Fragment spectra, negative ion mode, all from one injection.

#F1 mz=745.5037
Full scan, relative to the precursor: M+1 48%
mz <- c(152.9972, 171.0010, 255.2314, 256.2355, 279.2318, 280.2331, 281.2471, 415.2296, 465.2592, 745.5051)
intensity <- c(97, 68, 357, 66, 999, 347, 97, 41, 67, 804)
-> Fragments are those of a phosphatidylglycerol (or its isomer BMP). Mass fits PG 16:0_18:2, C40H75O10P, as [M-H]-. RT 3.8 min. Collision energy 20.
Peak formulas, by exact mass: 152.9972: C3H6O5P-; 255.2314: C16H31O2-; 279.2318: C18H31O2-; 281.2471: C18H33O2-; 465.2592: C22H42O8P-; 745.5051: C40H74O10P- precursor

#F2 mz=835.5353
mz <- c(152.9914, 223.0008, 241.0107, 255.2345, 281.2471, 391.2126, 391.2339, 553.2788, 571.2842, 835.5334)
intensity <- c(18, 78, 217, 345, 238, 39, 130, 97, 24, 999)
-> Fragments are those of a phosphatidylinositol. Mass fits PI 16:0_18:1, C43H81O13P, as [M-H]-. Double-bond positions are not determined. RT 3.9 min. Collision energy 20.
Peak formulas, by exact mass: 223.0008: C6H8O7P-; 241.0107: C6H10O8P-; 255.2345: C16H31O2-; 281.2471: C18H33O2-; 391.2339: C19H35O8-; 553.2788: C25H46O11P-; 571.2842: C25H48O12P-; 835.5334: C43H80O13P- precursor

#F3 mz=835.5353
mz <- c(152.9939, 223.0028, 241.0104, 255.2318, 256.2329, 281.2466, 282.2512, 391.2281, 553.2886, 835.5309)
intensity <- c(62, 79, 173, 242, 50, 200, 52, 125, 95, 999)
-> Level 3: PI 16:0_18:1 | C43H81O13P | [M-H]-. RT 3.9 min. Collision energy 20.
Peak formulas, by exact mass: 152.9939: C3H6O5P-; 241.0104: C6H10O8P-; 255.2318: C16H31O2-; 281.2466: C18H33O2-; 835.5309: C43H80O13P- precursor

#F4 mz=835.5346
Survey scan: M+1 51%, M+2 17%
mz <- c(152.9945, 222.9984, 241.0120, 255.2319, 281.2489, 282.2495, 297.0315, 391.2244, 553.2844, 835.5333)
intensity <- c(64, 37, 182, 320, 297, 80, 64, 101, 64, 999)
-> [M-H]- of PI 16:0_18:1, C43H81O13P (rule-based lipid annotation). Double-bond positions are not determined. RT 3.9 min. Collision energy 20.
Peak formulas, by exact mass: 152.9945: C3H6O5P-; 255.2319: C16H31O2-; 281.2489: C18H33O2-; 835.5333: C43H80O13P- precursor

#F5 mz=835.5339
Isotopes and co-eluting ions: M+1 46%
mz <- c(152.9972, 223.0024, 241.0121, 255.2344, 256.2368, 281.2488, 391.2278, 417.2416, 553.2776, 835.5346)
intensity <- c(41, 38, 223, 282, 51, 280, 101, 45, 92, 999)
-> phosphatidylinositol; PI 16:0_18:1; C43H81O13P; [M-H]-. RT 3.9 min. Collision energy 20.
Peak formulas, by exact mass: 152.9972: C3H6O5P-; 255.2344: C16H31O2-; 281.2488: C18H33O2-; 553.2776: C25H46O11P-; 835.5346: C43H80O13P- precursor

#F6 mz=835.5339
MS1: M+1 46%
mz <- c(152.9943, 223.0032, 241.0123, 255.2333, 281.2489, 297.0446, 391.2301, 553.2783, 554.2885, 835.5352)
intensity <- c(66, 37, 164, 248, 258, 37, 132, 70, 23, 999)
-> Head-group and chain ions give phosphatidylinositol: PI 16:0_18:1, C43H81O13P, [M-H]-. RT 3.9 min. Collision energy 20.
Peak formulas, by exact mass: 152.9943: C3H6O5P-; 255.2333: C16H31O2-; 281.2489: C18H33O2-; 553.2783: C25H46O11P-; 835.5352: C43H80O13P- precursor

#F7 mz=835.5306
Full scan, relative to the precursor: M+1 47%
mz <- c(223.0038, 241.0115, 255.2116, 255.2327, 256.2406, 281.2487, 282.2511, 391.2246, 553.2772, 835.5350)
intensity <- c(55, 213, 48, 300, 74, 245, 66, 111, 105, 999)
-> PI 16:0_18:1, C43H81O13P, [M-H]-; phosphatidylinositol by its class-specific fragments. Chain lengths come from the fragments; sn-positions and double-bond positions are open. RT 3.9 min. Collision energy 20.
Peak formulas, by exact mass: 255.2116: C19H27-; 255.2327: C16H31O2-; 281.2487: C18H33O2-; 553.2772: C25H46O11P-; 835.5350: C43H80O13P- precursor

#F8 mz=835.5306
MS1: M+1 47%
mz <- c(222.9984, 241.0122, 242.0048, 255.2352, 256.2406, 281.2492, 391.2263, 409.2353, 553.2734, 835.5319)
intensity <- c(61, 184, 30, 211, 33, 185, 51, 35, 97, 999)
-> Lipid: PI 16:0_18:1 (C43H81O13P, [M-H]-). RT 3.9 min. Collision energy 20.
Peak formulas, by exact mass: 255.2352: C16H31O2-; 281.2492: C18H33O2-; 553.2734: C25H46O11P-; 835.5319: C43H80O13P- precursor

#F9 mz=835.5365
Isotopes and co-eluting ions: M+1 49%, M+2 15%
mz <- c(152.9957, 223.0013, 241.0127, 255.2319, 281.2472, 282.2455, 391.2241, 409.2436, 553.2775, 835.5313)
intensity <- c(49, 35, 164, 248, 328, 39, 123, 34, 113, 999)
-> Level 3: PI 16:0_18:1 | C43H81O13P | [M-H]-. RT 3.9 min. Collision energy 20.
Peak formulas, by exact mass: 152.9957: C3H6O5P-; 255.2319: C16H31O2-; 281.2472: C18H33O2-; 409.2436: C19H37O9-; 553.2775: C25H46O11P-; 835.5313: C43H80O13P- precursor

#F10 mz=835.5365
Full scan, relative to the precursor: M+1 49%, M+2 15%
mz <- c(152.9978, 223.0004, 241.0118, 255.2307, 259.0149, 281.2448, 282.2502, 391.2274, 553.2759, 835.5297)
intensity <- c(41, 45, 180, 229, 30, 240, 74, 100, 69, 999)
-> PI 16:0_18:1, C43H81O13P, [M-H]-; phosphatidylinositol by its class-specific fragments. RT 3.9 min. Collision energy 20.
Peak formulas, by exact mass: 223.0004: C6H8O7P-; 255.2307: C16H31O2-; 259.0149: C13H8O4P-; 553.2759: C25H46O11P-; 835.5297: C43H80O13P- precursor

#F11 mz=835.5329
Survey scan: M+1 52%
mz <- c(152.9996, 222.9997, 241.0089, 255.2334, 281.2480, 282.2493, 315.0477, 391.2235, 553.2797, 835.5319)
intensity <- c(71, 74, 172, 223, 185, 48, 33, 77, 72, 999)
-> Fragments are those of a phosphatidylinositol. Mass fits PI 16:0_18:1, C43H81O13P, as [M-H]-. RT 3.9 min. Collision energy 20.
Peak formulas, by exact mass: 222.9997: C6H8O7P-; 241.0089: C6H10O8P-; 255.2334: C16H31O2-; 281.2480: C18H33O2-; 835.5319: C43H80O13P- precursor

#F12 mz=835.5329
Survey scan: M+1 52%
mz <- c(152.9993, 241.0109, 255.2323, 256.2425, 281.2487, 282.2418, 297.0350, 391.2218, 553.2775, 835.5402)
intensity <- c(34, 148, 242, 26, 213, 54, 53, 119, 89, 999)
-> Head-group and chain ions give phosphatidylinositol: PI 16:0_18:1, C43H81O13P, [M-H]-. RT 3.9 min. Collision energy 20.
Peak formulas, by exact mass: 241.0109: C6H10O8P-; 255.2323: C16H31O2-; 281.2487: C18H33O2-; 553.2775: C25H46O11P-; 835.5402: C43H80O13P- precursor

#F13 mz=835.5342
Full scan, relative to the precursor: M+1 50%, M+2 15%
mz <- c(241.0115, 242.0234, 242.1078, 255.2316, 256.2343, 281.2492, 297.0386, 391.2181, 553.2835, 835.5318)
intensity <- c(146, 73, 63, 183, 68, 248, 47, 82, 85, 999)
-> Lipid: PI 16:0_18:1 (C43H81O13P, [M-H]-). RT 4.0 min. Collision energy 20.
Peak formulas, by exact mass: 255.2316: C16H31O2-; 281.2492: C18H33O2-; 835.5318: C43H80O13P- precursor

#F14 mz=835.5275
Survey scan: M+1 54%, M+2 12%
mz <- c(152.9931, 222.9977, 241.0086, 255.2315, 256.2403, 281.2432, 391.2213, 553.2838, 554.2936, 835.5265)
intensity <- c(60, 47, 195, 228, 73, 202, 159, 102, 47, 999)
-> Ion C43H80O13P-, likely [M-H]- of C43H81O13P; structure open. Likely class: Glycerophospholipids. Estimated probability 0.97. RT 4.0 min. Collision energy 20.
Peak formulas, by exact mass: 255.2315: C16H31O2-; 835.5265: C43H80O13P- precursor

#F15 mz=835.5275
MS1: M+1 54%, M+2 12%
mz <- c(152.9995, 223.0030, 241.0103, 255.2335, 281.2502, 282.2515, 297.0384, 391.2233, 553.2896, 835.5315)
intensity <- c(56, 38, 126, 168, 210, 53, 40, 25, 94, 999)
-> Ion C43H80O13P-, likely [M-H]- of C43H81O13P; structure open. Likely class: Glycerophospholipids. Estimated probability 0.94. RT 4.0 min. Collision energy 20.
Peak formulas, by exact mass: 241.0103: C6H10O8P-; 255.2335: C16H31O2-; 281.2502: C18H33O2-; 835.5315: C43H80O13P- precursor

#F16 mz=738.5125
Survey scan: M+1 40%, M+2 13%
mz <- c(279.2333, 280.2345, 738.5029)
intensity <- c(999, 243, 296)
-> Ion C41H73NO8P-, likely [M-H]- of C41H74NO8P; structure open. Likely class: Glycerophospholipids. Estimated probability 1.00. RT 4.0 min. Collision energy 20.
Peak formulas, by exact mass: 279.2333: C18H31O2-; 738.5029: C41H73NO8P- precursor

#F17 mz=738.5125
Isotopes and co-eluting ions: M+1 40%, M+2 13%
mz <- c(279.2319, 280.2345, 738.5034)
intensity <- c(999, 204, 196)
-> Ion C41H73NO8P-, likely [M-H]- of C41H74NO8P; structure open. Likely class: Glycerophospholipids. Estimated probability 1.00. RT 4.0 min. Collision energy 20.
Peak formulas, by exact mass: 279.2319: C18H31O2-; 738.5034: C41H73NO8P- precursor

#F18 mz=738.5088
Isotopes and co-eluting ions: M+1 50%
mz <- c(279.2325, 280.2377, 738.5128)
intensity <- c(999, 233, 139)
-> phosphatidylethanolamine; PE 18:2_18:2; C41H74NO8P; [M-H]-. RT 4.0 min. Collision energy 20.
Peak formulas, by exact mass: 279.2325: C18H31O2-; 738.5128: C41H73NO8P- precursor

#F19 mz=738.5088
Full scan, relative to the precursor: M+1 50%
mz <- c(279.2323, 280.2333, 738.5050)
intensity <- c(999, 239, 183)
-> Lipid: PE 18:2_18:2 (C41H74NO8P, [M-H]-). Chain lengths come from the fragments; sn-positions and double-bond positions are open. RT 4.0 min. Collision energy 20.
Peak formulas, by exact mass: 279.2323: C18H31O2-; 738.5050: C41H73NO8P- precursor

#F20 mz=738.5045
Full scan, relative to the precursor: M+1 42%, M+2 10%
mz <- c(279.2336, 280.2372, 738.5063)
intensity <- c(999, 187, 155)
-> Lipid: PE 18:2_18:2 (C41H74NO8P, [M-H]-). RT 4.0 min. Collision energy 20.
Peak formulas, by exact mass: 279.2336: C18H31O2-; 738.5063: C41H73NO8P- precursor

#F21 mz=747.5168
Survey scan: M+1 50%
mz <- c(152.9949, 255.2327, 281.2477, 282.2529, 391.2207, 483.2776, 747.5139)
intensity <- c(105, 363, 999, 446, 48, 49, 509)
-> Lipid: PG 16:0_18:1 (C40H77O10P, [M-H]-). RT 4.0 min. Collision energy 20.
Peak formulas, by exact mass: 152.9949: C3H6O5P-; 255.2327: C16H31O2-; 281.2477: C18H33O2-; 483.2776: C22H44O9P-; 747.5139: C40H76O10P- precursor

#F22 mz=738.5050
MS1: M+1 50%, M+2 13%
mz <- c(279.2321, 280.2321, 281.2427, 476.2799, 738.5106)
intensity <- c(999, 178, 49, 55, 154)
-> [M-H]- of PE 18:2_18:2, C41H74NO8P (rule-based lipid annotation). RT 4.0 min. Collision energy 20.
Peak formulas, by exact mass: 279.2321: C18H31O2-; 476.2799: C23H43NO7P-; 738.5106: C41H73NO8P- precursor

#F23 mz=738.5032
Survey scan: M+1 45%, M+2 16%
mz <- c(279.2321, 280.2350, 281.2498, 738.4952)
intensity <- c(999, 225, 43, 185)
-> Lipid: PE 18:2_18:2 (C41H74NO8P, [M-H]-). Chain lengths come from the fragments; sn-positions and double-bond positions are open. RT 4.0 min. Collision energy 20.
Peak formulas, by exact mass: 279.2321: C18H31O2-; 281.2498: C18H33O2-

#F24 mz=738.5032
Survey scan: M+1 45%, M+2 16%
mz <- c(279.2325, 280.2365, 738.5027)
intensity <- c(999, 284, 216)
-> Ion C41H73NO8P-, likely [M-H]- of C41H74NO8P; structure open. Likely class: Glycerophospholipids. Estimated probability 1.00. RT 4.1 min. Collision energy 20.
Peak formulas, by exact mass: 279.2325: C18H31O2-; 738.5027: C41H73NO8P- precursor

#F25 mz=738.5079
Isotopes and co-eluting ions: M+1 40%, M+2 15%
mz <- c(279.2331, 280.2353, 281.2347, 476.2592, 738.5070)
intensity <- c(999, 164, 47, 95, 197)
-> Level 3: PE 18:2_18:2 | C41H74NO8P | [M-H]-. RT 4.1 min. Collision energy 20.
Peak formulas, by exact mass: 279.2331: C18H31O2-; 738.5070: C41H73NO8P- precursor

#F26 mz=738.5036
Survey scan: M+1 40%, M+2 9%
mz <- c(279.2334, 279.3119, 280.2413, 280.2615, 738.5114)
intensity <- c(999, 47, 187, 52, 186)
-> Ion C41H73NO8P-, likely [M-H]- of C41H74NO8P; structure open. Likely class: Glycerophospholipids. Estimated probability 0.99. RT 4.1 min. Collision energy 20.
Peak formulas, by exact mass: 279.2334: C18H31O2-; 280.2615: C18H34NO-; 738.5114: C41H73NO8P- precursor

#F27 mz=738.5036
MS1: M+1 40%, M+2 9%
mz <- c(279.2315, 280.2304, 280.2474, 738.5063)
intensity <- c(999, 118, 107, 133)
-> Lipid: PE 18:2_18:2 (C41H74NO8P, [M-H]-). RT 4.1 min. Collision energy 20.
Peak formulas, by exact mass: 279.2315: C18H31O2-; 280.2304: C17H30NO2-; 738.5063: C41H73NO8P- precursor

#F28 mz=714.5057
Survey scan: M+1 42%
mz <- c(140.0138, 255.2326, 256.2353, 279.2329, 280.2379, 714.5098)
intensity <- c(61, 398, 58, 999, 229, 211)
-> Level 3: PE 16:0_18:2 | C39H74NO8P | [M-H]-. RT 4.2 min. Collision energy 20.
Peak formulas, by exact mass: 255.2326: C16H31O2-; 279.2329: C18H31O2-; 714.5098: C39H73NO8P- precursor

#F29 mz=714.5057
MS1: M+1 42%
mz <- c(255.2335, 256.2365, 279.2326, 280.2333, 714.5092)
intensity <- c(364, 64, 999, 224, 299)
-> [M-H]- of PE 16:0_18:2, C39H74NO8P (rule-based lipid annotation). RT 4.2 min. Collision energy 20.
Peak formulas, by exact mass: 255.2335: C16H31O2-; 279.2326: C18H31O2-; 714.5092: C39H73NO8P- precursor

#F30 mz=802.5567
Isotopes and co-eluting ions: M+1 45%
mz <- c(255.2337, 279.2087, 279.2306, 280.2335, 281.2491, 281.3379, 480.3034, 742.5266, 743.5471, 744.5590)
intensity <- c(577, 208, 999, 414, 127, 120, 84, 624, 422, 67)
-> [M+HCOO]- of PC 34:2, C42H80NO8P. Estimated probability 0.93. RT 4.2 min. Collision energy 20.
Peak formulas, by exact mass: 255.2337: C16H31O2-; 279.2306: C18H31O2-; 281.2491: C18H33O2-

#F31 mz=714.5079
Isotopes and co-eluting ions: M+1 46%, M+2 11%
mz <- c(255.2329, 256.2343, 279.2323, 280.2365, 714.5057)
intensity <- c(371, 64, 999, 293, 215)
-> Level 3: PE 16:0_18:2 | C39H74NO8P | [M-H]-. RT 4.2 min. Collision energy 20.
Peak formulas, by exact mass: 255.2329: C16H31O2-; 279.2323: C18H31O2-; 714.5057: C39H73NO8P- precursor

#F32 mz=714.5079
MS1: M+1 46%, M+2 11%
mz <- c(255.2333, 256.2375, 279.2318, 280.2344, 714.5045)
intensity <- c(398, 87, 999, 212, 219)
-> [M-H]- of PE 16:0_18:2, C39H74NO8P (rule-based lipid annotation). Chain lengths come from the fragments; sn-positions and double-bond positions are open. RT 4.2 min. Collision energy 20.
Peak formulas, by exact mass: 255.2333: C16H31O2-; 279.2318: C18H31O2-; 714.5045: C39H73NO8P- precursor

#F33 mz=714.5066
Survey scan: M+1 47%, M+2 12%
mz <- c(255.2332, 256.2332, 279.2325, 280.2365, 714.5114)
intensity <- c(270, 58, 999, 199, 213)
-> [M-H]- of PE 16:0_18:2, C39H74NO8P (rule-based lipid annotation). RT 4.2 min. Collision energy 20.
Peak formulas, by exact mass: 255.2332: C16H31O2-; 279.2325: C18H31O2-; 714.5114: C39H73NO8P- precursor

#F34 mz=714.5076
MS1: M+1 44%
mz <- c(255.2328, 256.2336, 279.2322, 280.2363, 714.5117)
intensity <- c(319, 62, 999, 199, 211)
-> Level 3: PE 16:0_18:2 | C39H74NO8P | [M-H]-. RT 4.2 min. Collision energy 20.
Peak formulas, by exact mass: 255.2328: C16H31O2-; 279.2322: C18H31O2-; 714.5117: C39H73NO8P- precursor

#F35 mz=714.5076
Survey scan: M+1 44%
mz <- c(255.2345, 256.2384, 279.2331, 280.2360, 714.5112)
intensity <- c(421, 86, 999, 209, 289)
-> [M-H]- of PE 16:0_18:2, C39H74NO8P (rule-based lipid annotation). RT 4.2 min. Collision energy 20.
Peak formulas, by exact mass: 255.2345: C16H31O2-; 279.2331: C18H31O2-; 714.5112: C39H73NO8P- precursor

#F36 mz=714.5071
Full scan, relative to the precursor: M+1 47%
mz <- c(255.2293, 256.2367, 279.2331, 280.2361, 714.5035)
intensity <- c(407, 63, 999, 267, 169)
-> Lipid: PE 16:0_18:2 (C39H74NO8P, [M-H]-). RT 4.2 min. Collision energy 20.
Peak formulas, by exact mass: 279.2331: C18H31O2-; 714.5035: C39H73NO8P- precursor

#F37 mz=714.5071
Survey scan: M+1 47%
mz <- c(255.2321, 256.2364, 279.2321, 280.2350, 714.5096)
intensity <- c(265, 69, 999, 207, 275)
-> Level 3: PE 16:0_18:2 | C39H74NO8P | [M-H]-. RT 4.2 min. Collision energy 20.
Peak formulas, by exact mass: 255.2321: C16H31O2-; 279.2321: C18H31O2-; 714.5096: C39H73NO8P- precursor

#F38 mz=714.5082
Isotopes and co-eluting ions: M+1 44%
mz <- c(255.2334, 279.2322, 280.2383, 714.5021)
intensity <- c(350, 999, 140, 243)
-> [M-H]- of PE 16:0_18:2, C39H74NO8P (rule-based lipid annotation). RT 4.2 min. Collision energy 20.
Peak formulas, by exact mass: 255.2334: C16H31O2-; 279.2322: C18H31O2-; 714.5021: C39H73NO8P- precursor

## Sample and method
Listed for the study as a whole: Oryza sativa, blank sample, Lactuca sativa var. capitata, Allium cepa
Acquired on: Waters Xevo G2 Q-Tof
Sample: tissue: bulb; organism: Allium cepa
Title: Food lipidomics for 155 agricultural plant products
